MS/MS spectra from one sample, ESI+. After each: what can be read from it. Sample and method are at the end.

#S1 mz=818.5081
strong (>30%): 184.074
medium (5-30%): 86.097 [C5H12N+]
weak (<5%): 162.956 125.000 91.953 60.081
Annotation: Lipid PC 36:5 (C44H78NO8P, [M+K]+); chains and positions are not fixed. Another ion of the same compound would help confirm this. (p = 0.90). Retention 7.8 min. Energy setting: 27.5.

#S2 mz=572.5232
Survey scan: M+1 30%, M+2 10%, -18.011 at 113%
strong (>30%): 554.518 [C34H68NO4+ loss of H2O] 300.290 [C18H38NO2+] 282.280 [C18H36NO+] 264.270 [C18H34N+] 60.045 [C2H6NO+]
medium (5-30%): 536.504 [C34H66NO3+ loss of 2 H2O] 272.261 [C16H34NO2+] 265.254 [C18H33O+] 252.271 [C17H34N+] 91.952 81.070 [C6H9+]
weak (<5%): 282.309 129.100 97.102 [C7H13+]
Annotation: C34H70NO5+; most likely C34H69NO5 as [M+H]+. No structure assigned. Likely class: Sphingolipids. (p = 0.97). Retention 7.9 min. Energy setting: 27.5.

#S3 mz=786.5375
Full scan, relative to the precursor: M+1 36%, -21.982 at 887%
strong (>30%): 184.074
medium (5-30%): 727.465 [C41H69NaO7P+ loss of C3H9N] 603.479 187.082 186.078 185.077 146.983 [C2H5NaO4P+] 91.953 86.097 [C5H12N+] 71.086 [C5H11+]
weak (<5%): 746.651 540.375 85.102 57.071 [C4H9+]
Annotation: Composition C44H78NNaO7P+; not identified further. Likely class: Glycerophospholipids. Another ion of the same compound would help confirm this. (p = 0.92). Retention 7.9 min. Energy setting: 27.5.

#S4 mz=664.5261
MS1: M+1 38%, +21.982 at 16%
strong (>30%): 184.074 [C5H15NO4P+]
weak (<5%): 125.000 104.107 86.097
Annotation: Lipid PC O-28:0 (C36H74NO7P, [M+H]+); chains and positions are not fixed. (p = 0.99). Retention 8.1 min. Energy setting: 27.5.

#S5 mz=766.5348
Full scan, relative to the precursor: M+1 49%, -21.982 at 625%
strong (>30%): 583.472 146.982 [C2H5NaO4P+] 86.097 [C5H12N+]
medium (5-30%): 707.465 [C38H69NaO8P+ loss of C3H9N] 561.489 184.074 91.950
weak (<5%): 766.530 [C41H78NNaO8P+ precursor] 465.242 225.223 212.929 109.102 95.086 [C7H11+] 81.070
Annotation: C41H78NNaO8P+; most likely C41H78NO8P as [M+Na]+. No structure assigned. Likely class: Glycerophospholipids. (p = 0.95). Retention 8.2 min. Energy setting: 27.5.

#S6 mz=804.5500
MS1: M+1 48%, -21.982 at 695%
strong (>30%): 621.487 146.982 [C2H5NaO4P+] 86.097 [C5H12N+]
medium (5-30%): 745.480 [C41H71NaO8P+ loss of C3H9N] 599.505 184.074 81.070 [C6H9+]
weak (<5%): 804.546 [C44H80NNaO8P+ precursor] 465.240 95.086 93.070 91.950 69.054 67.055
Annotation: Composition C44H80NNaO8P+; not identified further. Likely class: Glycerophospholipids. (p = 0.96). Retention 8.3 min. Energy setting: 27.5.

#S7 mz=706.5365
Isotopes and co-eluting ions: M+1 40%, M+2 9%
strong (>30%): 184.074 [C5H15NO4P+]
weak (<5%): 86.097 60.081
Annotation: Lipid PC 30:0 (C38H76NO8P, [M+H]+); chains and positions are not fixed. (p = 0.93). Retention 8.7 min. Energy setting: 27.5.

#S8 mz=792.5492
strong (>30%): 184.074
medium (5-30%): 86.097 [C5H12N+]
weak (<5%): 609.484 146.982 125.000 104.107 91.950
Annotation: Composition C43H80NNaO8P+; not identified further. Likely class: Glycerophospholipids. Another ion of the same compound would help confirm this. (p = 0.92). Retention 8.7 min. Energy setting: 27.5.

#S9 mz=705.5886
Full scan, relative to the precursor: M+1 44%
strong (>30%): 184.074 [C5H15NO4P+]
weak (<5%): 125.000 104.107 86.097 [C5H12N+]
Annotation: Composition C39H82N2O6P+; not identified further. Likely class: Sphingolipids. (p = 1.00). Retention 9.1 min. Energy setting: 27.5.

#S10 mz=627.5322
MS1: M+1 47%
strong (>30%): 339.290 [C21H39O3+] 135.117 [C10H15+] 121.102 [C9H13+] 109.101 [C8H13+] 107.086 [C8H11+] 97.101 [C7H13+] 95.086 [C7H11+] 93.070 [C7H9+] 83.086 [C6H11+] 81.070 [C6H9+] 79.054 [C6H7+] 69.070 [C5H9+] 67.055 [C5H7+]
medium (5-30%): 57.070 [C4H9+]
Annotation: C41H71O4+; most likely C41H72O5 as [M+H-H2O]+. No structure assigned. Likely class: Glycerolipids. (p = 0.96). Retention 9.3 min. Energy setting: 27.5.

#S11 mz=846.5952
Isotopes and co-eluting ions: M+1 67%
strong (>30%): 184.074 [C5H15NO4P+]
medium (5-30%): 162.956 91.951 86.097 [C5H12N+]
weak (<5%): 817.691 655.927 645.849 607.999 440.906 185.077 155.844 125.000 108.104
Annotation: Formula only (level 4): ion C49H85NO8P+; adduct uncertain. Retention 9.5 min. Energy setting: 27.5.

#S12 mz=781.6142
strong (>30%): 184.074 [C5H15NO4P+] 146.982
medium (5-30%): 722.485 598.491 576.510 86.097 [C5H12N+]
weak (<5%): 597.485 575.502 188.009 147.986 104.107 95.086 91.954 87.100
Annotation: Lipid SM 40:4;O2 (C45H85N2O6P, [M+H]+); chains and positions are not fixed. (p = 0.91). Retention 9.5 min. Energy setting: 27.5.

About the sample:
Sample origin: Mus musculus
MS platform: Thermo Q Exactive Orbitrap
Run details: material: blood plasma; medium: linoleic acid-enriched diet; treatment: dimethyl fumarate; chromatography: Reversed phase; Thermo Acclaim C30 (150 x 2.1mm,3um); diet: LA; sample source: Plasma
Data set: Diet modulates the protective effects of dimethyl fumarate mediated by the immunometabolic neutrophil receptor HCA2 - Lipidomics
